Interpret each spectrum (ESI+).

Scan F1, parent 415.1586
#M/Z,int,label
70.0654,129,C4H8N+
85.0285,68,C4H5O2+
86.0601,391,C4H8NO+
86.0965,878,C5H12N+
129.1026,39,C6H13N2O+
132.0658,438,C5H10NO3+
143.0817,121,C6H11N2O2+
145.0499,63,C6H9O4+
154.0477,45,C5H9NNaO3+
171.0765,210,C7H11N2O3+
173.0560,40,C6H9N2O4+
211.0692,92,C7H12N2NaO4+
241.1185,39,C11H17N2O4+
245.0899,61,C11H14N2NaO3+
258.1450,80,C11H20N3O4+
284.1606,53,C13H22N3O4+
286.1398,59,C12H20N3O5+
302.1711,208,
358.1373,130,C16H21N3NaO5+
415.1588,999,C18H24N4NaO6+ precursor
Result: C18H24N4NaO6+; most likely C18H24N4O6 as [M+Na]+. No structure assigned. Likely class: Carboxylic acids and derivatives. Another ion of the same compound would help confirm this. RT = 1.0 min

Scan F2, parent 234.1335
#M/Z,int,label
86.0601,999,C4H8NO+
87.0441,153,C4H7O2+ from *CCCC(=O)O
87.0634,41,
104.0706,370,C4H10NO2+ from *NCCCC(=O)O
130.0502,130,C5H8NO3+ from *C(=O)NCCCC(=O)O
198.1129,99,C10H16NO3+
216.1230,100,C10H18NO4+
234.1336,307,C10H20NO5+ precursor
Result: Hopantenic acid, C10H19NO5, [M+H]+, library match (level 2). SMILES CC(C)(CO)C(O)C(=O)NCCCC(=O)O. Class: Carboxylic acids and derivatives. RT = 1.0 min

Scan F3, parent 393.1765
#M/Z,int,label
70.0654,130,C4H8N+
86.0601,372,C4H8NO+
120.0809,148,C8H10N+
149.0234,61,C8H5O3+
177.1024,120,C10H13N2O+
189.0872,999,C7H13N2O4+
190.0907,64,
Result: C18H25N4O6+; most likely C18H24N4O6 as [M+H]+. No structure assigned. Likely class: Carboxylic acids and derivatives. RT = 0.8 min.
Chance of each structure for C18H24N4O6 [M+H]+: NC(Cc1ccccc1)C(=O)NCC(=O)N1CC(O)CC1C(=O)NCC(=O)O (in silico): 19%; NCC(=O)NC(Cc1ccccc1)C(=O)N1CC(O)CC1C(=O)NCC(=O)O (in silico): 3%; none of these: 78%

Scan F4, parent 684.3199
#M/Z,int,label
70.0654,754,C4H8N+
86.0601,313,C4H8NO+
127.0868,432,C6H11N2O+
132.0658,297,C5H10NO3+
143.0818,207,C6H11N2O2+
155.0817,340,C7H11N2O2+
171.0765,435,C7H11N2O3+
183.1132,80,C9H15N2O2+
229.1182,999,C10H17N2O4+
230.1218,106,
272.1239,71,C11H18N3O5+
286.1394,174,C12H20N3O5+
300.1193,334,
301.1229,48,
371.1934,70,C16H27N4O6+
399.1879,63,
Result: C29H46N7O12+; most likely C29H45N7O12 as [M+H]+. No structure assigned. Likely class: Polypeptides. RT = 1.0 min

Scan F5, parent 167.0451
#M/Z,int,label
84.9597,240,
102.9703,45,
112.0394,40,C5H6NO2+
120.0809,284,
140.0344,999,C6H6NO3+
141.0378,68,
167.0451,908,C7H7N2O3+ precursor
Result: C7H7N2O3+; most likely C7H6N2O3 as [M+H]+. No structure assigned. Likely class: Pyridines and derivatives. RT = 0.8 min.
Chance of each structure for C7H6N2O3 [M+H]+: 6-carbamoylpyridine-2-carboxylic acid, NC(=O)c1cccc(C(=O)O)n1: 12%; 2-carbamoylpyridine-4-carboxylic acid, NC(=O)c1cc(C(=O)O)ccn1: 8%; none of these: 80%

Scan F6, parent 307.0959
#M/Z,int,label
56.0500,311,C3H6N+
61.0111,235,C2H5S+
70.0654,94,C4H8N+
74.0239,51,C2H4NO2+
84.0809,55,C5H10N+
86.0965,135,C5H12N+
88.0394,98,C3H6NO2+
98.0601,532,C5H8NO+
104.0529,999,C4H10NS+
116.0343,55,C4H6NO3+
134.0450,360,C4H8NO4+
146.0636,723,C6H12NOS+
147.0673,51,
174.0585,266,C7H12NO2S+
247.1346,84,
Result: C11H19N2O6S+; most likely C11H18N2O6S as [M+H]+. No structure assigned. Likely class: Carboxylic acids and derivatives. RT = 0.9 min.
Chance of each structure for C11H18N2O6S [M+H]+: CSCCC(NC(C)=O)C(=O)NC(CC(=O)O)C(=O)O (in silico): 23%; none of these: 77%

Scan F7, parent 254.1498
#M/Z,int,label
81.0700,73,C6H9+
110.0714,999,C5H8N3+
111.0745,50,
156.0767,978,C6H10N3O2+
157.0797,50,
208.1446,118,C11H18N3O+
236.1393,73,C12H18N3O2+
254.1498,363,C12H20N3O3+ precursor
Result: [M+H]+ of C12H19N3O3; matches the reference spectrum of CCCCCC(=O)NC(Cc1c[nH]cn1)C(=O)O. Could also be His-C6:0 (CCCCCC(=O)NC(Cc1ncc[nH]1)C(=O)O). RT = 1.1 min

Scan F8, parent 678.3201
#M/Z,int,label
60.0561,78,
68.0499,109,C4H6N+
70.0654,530,C4H8N+
86.0601,999,C4H8NO+
86.0965,59,C5H12N+
91.8886,75,
102.0549,87,C4H8NO2+
112.0870,98,C5H10N3+
113.0710,81,C5H9N2O+
115.0869,182,C5H11N2O+
116.0708,228,C5H10NO2+
120.0808,571,C8H10N+
130.0980,89,C5H12N3O+
138.1187,59,
141.0658,89,C6H9N2O2+
143.0764,75,
143.0813,325,C6H11N2O2+
144.0856,64,
158.0924,230,C6H12N3O2+
171.0766,525,C7H11N2O3+
175.1192,614,C6H15N4O2+
176.1221,86,
177.1024,413,C10H13N2O+
226.1182,142,C10H16N3O3+
236.9828,63,
268.0951,60,C12H10N7O+
271.1395,85,
300.1183,173,C12H18N3O6+
408.9511,71,
457.2041,72,C18H29N6O8+
499.9245,63,
538.8979,65,
565.8180,71,
616.1148,77,
628.9692,73,
649.8477,63,
Result: C29H44N9O10+; most likely C29H43N9O10 as [M+H]+. No structure assigned. Likely class: Carboxylic acids and derivatives. RT = 1.1 min.
Chance of each structure for C29H43N9O10 [M+H]+: NCC(=O)NC(Cc1ccccc1)C(=O)N1CC(O)CC1C(=O)NCC(=O)NC(CCC(=O)O)C(=O)NC(CCCN=C(N)N)C(=O)O: 22%; none of these: 78%

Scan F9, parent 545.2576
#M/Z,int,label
70.0654,102,C4H8N+
84.0809,53,C5H10N+
86.0601,713,C4H8NO+
86.0965,675,C5H12N+
91.8900,55,
101.0710,101,C4H9N2O+
127.0504,53,C5H7N2O2+
129.0660,147,C5H9N2O2+
129.1023,86,C6H13N2O+
132.0658,483,C5H10NO3+
134.0451,59,C4H8NO4+
143.0818,401,C6H11N2O2+
143.1179,202,C7H15N2O+
159.0765,73,C6H11N2O3+
169.1336,70,C9H17N2O+
171.0765,999,C7H11N2O3+
171.1129,166,C8H15N2O2+
189.0869,189,C7H13N2O4+
199.0716,70,C8H11N2O4+
201.1238,49,C9H17N2O3+
205.0820,109,C7H13N2O5+
207.0977,81,C7H15N2O5+
214.1176,63,
242.1133,309,C10H16N3O4+
246.1083,64,C9H16N3O5+
262.1037,47,C9H16N3O6+
272.1252,98,C11H18N3O5+
301.1144,107,
359.1564,120,C14H23N4O7+
375.1511,660,C14H23N4O8+
376.1543,75,
377.1668,270,C14H25N4O8+
382.0107,48,
412.2202,58,C18H30N5O6+
414.1959,81,
480.2444,47,
Result: C22H37N6O10+; most likely C22H36N6O10 as [M+H]+. No structure assigned. Likely class: Carboxylic acids and derivatives. RT = 1.0 min

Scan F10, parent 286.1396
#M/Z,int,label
70.0654,299,C4H8N+
72.0811,97,C4H10N+
85.0397,79,C3H5N2O+
86.0965,153,C5H12N+
113.0347,98,C4H5N2O2+
113.1074,58,C6H13N2+
127.0868,75,C6H11N2O+
141.1025,347,C7H13N2O+
155.0816,60,C7H11N2O2+
169.0972,328,C8H13N2O2+
197.0924,91,C9H13N2O3+
197.1289,42,C10H17N2O2+
211.1079,999,C10H15N2O3+
212.1111,118,
225.1235,77,C11H17N2O3+
286.1387,51,C12H20N3O5+ precursor
Result: Ion formula C12H20N3O5+; adduct and structure open. Likely class: Carboxylic acids and derivatives. Co-elutes with F4, which gives this ion as a fragment: possibly formed in the source. RT = 1.0 min

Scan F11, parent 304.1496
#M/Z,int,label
70.0290,118,C3H4NO+
70.0654,92,C4H8N+
84.0808,66,C5H10N+
86.0964,999,C5H12N+
87.0998,63,
110.0713,47,C5H8N3+
120.0809,52,C8H10N+
127.0504,205,C5H7N2O2+
129.1024,50,C6H13N2O+
132.1021,371,C6H14NO2+
143.1180,75,C7H15N2O+
145.0609,94,C5H9N2O3+
173.0558,348,C6H9N2O4+
183.1130,42,C9H15N2O2+
189.1238,46,C8H17N2O3+
201.1235,193,C9H17N2O3+
215.0848,135,
240.1342,118,C11H18N3O3+
241.1003,60,
247.1288,211,C10H19N2O5+
258.1447,70,C11H20N3O4+
Result: C12H22N3O6+; most likely C12H21N3O6 as [M+H]+. No structure assigned. RT = 0.8 min.
Chance of each structure for C12H21N3O6 [M+H]+: Asp-Gly-Ile, CCC(C)C(NC(=O)CNC(=O)C(N)CC(=O)O)C(=O)O: 11%; Asp-Gly-Leu, CC(C)CC(NC(=O)CNC(=O)C(N)CC(=O)O)C(=O)O: 5%; Gly-Asp-Ile, CCC(C)C(NC(=O)C(CC(=O)O)NC(=O)CN)C(=O)O: 3%; none of these: 81%

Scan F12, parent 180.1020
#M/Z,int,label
91.0542,294,C7H7+
111.9684,127,
117.0700,391,C9H9+
118.0733,44,
134.0966,999,C9H12N+
135.0999,85,
153.1023,74,
180.1020,90,C10H14NO2+ precursor
Result: Ion formula C10H14NO2+; adduct and structure open. Another ion of the same compound would help confirm this. RT = 1.1 min

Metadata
Organism or sample type: Clostridium sporogenes
MS platform: Q Exactive
Preparation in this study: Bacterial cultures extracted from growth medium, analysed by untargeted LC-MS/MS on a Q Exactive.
Treatment: no bile acids (control)
Material: bacterial culture
Time: 72 h
Strain: G000007625 | Clostridium sporogenes ATCC 15579
Study: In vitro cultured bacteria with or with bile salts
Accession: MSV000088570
